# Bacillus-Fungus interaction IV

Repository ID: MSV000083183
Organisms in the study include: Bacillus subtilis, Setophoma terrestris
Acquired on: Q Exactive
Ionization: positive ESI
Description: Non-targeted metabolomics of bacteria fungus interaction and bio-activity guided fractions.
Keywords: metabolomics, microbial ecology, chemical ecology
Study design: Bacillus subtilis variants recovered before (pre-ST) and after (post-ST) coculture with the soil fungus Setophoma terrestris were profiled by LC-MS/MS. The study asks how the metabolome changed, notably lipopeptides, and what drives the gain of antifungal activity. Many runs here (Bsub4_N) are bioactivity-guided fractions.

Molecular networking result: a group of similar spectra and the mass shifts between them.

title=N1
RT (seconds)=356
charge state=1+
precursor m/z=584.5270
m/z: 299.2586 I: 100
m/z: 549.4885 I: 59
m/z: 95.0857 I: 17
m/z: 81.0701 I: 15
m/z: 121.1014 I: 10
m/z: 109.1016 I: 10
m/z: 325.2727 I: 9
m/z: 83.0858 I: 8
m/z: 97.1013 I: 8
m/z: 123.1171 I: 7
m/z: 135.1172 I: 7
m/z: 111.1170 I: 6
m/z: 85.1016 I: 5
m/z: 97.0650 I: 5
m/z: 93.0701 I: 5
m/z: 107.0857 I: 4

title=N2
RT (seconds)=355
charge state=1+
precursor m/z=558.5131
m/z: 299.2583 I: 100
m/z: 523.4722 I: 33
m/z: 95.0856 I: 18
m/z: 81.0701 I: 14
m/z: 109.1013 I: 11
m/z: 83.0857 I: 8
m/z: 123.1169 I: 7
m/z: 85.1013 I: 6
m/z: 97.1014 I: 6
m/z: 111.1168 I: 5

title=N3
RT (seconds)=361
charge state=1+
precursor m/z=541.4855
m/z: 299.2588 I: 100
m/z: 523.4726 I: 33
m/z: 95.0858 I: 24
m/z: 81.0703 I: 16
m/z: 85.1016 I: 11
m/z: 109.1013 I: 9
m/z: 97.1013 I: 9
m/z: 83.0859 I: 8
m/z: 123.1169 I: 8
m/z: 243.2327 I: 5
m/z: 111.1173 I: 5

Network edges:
N3 to N2: +17.0276, +H3N
N2 to N1: +26.0139, +C2H2

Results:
N2: Best ion formula, uncertain: C33H68NO5+.
N3: Best ion formula, uncertain: C33H65O5+.
N1: Head-group and chain ions give diacylglycerol: DG 15:0_17:1, C35H66O5, [M+NH4]+. Double-bond positions are not determined.
